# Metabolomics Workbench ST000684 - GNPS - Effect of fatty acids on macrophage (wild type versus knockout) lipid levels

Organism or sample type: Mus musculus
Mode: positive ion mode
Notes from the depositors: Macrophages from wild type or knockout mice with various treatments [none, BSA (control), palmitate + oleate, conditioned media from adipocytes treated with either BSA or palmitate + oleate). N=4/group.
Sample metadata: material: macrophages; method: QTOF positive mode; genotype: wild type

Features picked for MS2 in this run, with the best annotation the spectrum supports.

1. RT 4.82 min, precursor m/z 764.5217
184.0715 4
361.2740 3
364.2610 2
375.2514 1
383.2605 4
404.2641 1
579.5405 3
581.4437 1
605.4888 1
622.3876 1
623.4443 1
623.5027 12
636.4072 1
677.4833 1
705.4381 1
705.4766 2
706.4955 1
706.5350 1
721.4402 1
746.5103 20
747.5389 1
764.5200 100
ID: Fragment formulas: 746.5103 C43H73NO7P+, 622.3876 C34H57NO7P+, 361.2740 C23H37O3+. Ion formula C43H75NO8P+; adduct and structure open. Likely class: Glycerophospholipids.

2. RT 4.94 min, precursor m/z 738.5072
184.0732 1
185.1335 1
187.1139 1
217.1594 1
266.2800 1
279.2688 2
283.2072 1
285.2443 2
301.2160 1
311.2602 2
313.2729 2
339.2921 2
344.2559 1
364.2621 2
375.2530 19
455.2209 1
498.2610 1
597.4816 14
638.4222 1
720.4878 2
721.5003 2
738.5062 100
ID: Main product ions: 638.4222 C35H61NO7P+, 375.2530 C23H35O4+, 313.2729 C19H37O3+, 279.2688 C19H35O+. Fragments are those of a phosphatidylethanolamine. Mass fits PE 36:5, C41H72NO8P, as [M+H]+.

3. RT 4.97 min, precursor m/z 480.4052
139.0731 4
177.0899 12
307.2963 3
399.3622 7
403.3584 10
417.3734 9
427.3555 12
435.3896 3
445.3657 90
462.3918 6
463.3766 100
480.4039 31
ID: Main product ions: 463.3766 C29H51O4+, 445.3657 C29H49O3+, 427.3555 C29H47O2+. Ion formula C29H54NO4+; adduct and structure open.

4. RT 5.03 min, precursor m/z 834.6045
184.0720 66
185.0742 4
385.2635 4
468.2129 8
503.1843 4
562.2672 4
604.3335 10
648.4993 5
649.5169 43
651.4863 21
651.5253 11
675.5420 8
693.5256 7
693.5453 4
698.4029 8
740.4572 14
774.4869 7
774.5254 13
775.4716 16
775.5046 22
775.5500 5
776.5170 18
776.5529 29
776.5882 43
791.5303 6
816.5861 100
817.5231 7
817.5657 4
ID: Peaks explained: 816.5861 C48H83NO7P+, 776.5529 C45H79NO7P+, 776.5170 C44H75NO8P+, 184.0720 C5H15NO4P+. [M+H]+ of PC 40:6, C48H84NO8P (rule-based lipid annotation).

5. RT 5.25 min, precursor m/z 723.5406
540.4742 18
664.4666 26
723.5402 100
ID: C39H77N2NaO6P+; most likely C39H77N2O6P as [M+Na]+. No structure assigned. Likely class: Sphingolipids.

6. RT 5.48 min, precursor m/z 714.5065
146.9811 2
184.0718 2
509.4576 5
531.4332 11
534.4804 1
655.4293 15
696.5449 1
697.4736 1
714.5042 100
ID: Peaks explained: 655.4293 C34H65NaO8P+, 509.4576 C32H61O4+. C37H74NNaO8P+; most likely C37H74NO8P as [M+Na]+. No structure assigned. Likely class: Glycerophospholipids.

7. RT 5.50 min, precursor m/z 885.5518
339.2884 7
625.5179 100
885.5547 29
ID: C47H82O13P+; most likely C47H81O13P as [M+H]+. No structure assigned. Likely class: Glycerophospholipids.

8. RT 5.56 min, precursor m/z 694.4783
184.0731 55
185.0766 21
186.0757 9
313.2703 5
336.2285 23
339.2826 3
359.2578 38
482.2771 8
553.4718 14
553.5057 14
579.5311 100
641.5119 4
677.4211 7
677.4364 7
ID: Fragment formulas: 359.2578 C23H35O3+, 184.0731 C5H15NO4P+. Level 4: C39H69NO7P+.

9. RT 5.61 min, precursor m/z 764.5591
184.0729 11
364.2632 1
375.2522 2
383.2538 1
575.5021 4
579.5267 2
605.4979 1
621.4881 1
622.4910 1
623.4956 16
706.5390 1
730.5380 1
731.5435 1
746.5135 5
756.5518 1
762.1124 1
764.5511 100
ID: Fragment formulas: 575.5021 C37H67O4+, 383.2538 C18H40O6P+, 375.2522 C23H35O4+, 184.0729 C5H15NO4P+. Lipid: PC O-36:6 (C44H78NO7P, [M+H]+).

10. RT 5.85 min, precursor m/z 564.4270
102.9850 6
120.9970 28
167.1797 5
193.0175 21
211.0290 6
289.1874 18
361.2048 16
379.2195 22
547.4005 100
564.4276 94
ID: Fragment formulas: 547.4005 C30H59O6S+, 193.0175 C6H9O5S+, 102.9850 C3H3O2S+. Ion formula C30H62NO6S+; adduct and structure open.

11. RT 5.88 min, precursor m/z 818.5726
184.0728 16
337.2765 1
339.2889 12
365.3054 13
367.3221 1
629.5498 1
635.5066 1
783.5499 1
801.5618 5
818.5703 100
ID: Fragments: 365.3054 C23H41O3+, 339.2889 C21H39O3+, 184.0728 C5H15NO4P+. Level 4: C47H81NO8P+.

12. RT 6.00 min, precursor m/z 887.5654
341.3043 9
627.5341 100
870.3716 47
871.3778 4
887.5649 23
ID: Peaks explained: 627.5341 C41H71O4+, 341.3043 C21H41O3+. C47H84O13P+; most likely C47H83O13P as [M+H]+. No structure assigned. Likely class: Glycerophospholipids.

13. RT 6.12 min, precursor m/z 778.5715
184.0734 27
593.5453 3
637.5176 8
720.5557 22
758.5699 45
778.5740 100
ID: Precursor ion composition C45H81NO7P+; no structure assigned.

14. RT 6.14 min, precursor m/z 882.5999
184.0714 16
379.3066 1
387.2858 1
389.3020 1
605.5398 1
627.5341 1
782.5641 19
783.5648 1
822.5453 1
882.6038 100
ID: Lipid: PC 44:10 (C52H84NO8P, [M+H]+).

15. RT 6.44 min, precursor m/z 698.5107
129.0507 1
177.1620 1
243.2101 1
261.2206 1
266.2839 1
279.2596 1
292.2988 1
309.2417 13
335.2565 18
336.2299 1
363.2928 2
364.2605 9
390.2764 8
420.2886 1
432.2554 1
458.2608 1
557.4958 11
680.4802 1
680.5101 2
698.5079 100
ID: Peaks explained: 557.4958 C37H65O3+, 335.2565 C21H35O3+, 309.2417 C19H33O3+. C39H73NO7P+; most likely C39H72NO7P as [M+H]+. No structure assigned. Likely class: Glycerophospholipids.

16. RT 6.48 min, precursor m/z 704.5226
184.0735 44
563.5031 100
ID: Main product ions: 563.5031 C36H67O4+, 184.0735 C5H15NO4P+. Ion formula C38H75NO8P+; adduct and structure open. Likely class: Glycerophospholipids.

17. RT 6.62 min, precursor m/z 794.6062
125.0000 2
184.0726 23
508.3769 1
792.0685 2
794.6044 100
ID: Main product ions: 184.0726 C5H15NO4P+, 125.0000 C2H6O4P+. [M+H]+ of PC O-38:5, C46H84NO7P (rule-based lipid annotation).

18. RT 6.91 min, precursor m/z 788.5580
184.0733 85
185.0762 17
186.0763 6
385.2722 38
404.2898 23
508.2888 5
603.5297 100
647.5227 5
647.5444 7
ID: Fragment formulas: 404.2898 C21H43NO4P+, 184.0733 C5H15NO4P+. Precursor ion composition C46H79NO7P+; no structure assigned.

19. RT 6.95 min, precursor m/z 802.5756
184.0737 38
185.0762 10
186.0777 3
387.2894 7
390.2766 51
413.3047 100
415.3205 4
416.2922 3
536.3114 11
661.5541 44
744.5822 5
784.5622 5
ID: Fragments: 536.3114 C29H47NO6P+, 387.2894 C25H39O3+, 184.0737 C5H15NO4P+. Ion formula C47H81NO7P+; adduct and structure open. Likely class: Glycerophospholipids.

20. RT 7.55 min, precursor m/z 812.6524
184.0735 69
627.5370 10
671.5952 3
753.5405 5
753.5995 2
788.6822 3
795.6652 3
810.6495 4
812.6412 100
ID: Level 4: C47H91NO7P+.

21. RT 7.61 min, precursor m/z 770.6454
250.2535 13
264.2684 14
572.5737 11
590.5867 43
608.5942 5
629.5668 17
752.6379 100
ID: Fragments: 752.6379 C45H86NO7+, 590.5867 C39H76NO2+. C45H88NO8+; most likely C45H87NO8 as [M+H]+. No structure assigned. Likely class: Sphingolipids.

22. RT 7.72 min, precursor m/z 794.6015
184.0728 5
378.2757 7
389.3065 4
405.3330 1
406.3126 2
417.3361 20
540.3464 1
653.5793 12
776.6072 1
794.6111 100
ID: Assigned ions: 417.3361 C27H45O3+, 389.3065 C25H41O3+, 378.2757 C19H41NO4P+, 184.0728 C5H15NO4P+. Ion formula C46H85NO7P+; adduct and structure open.
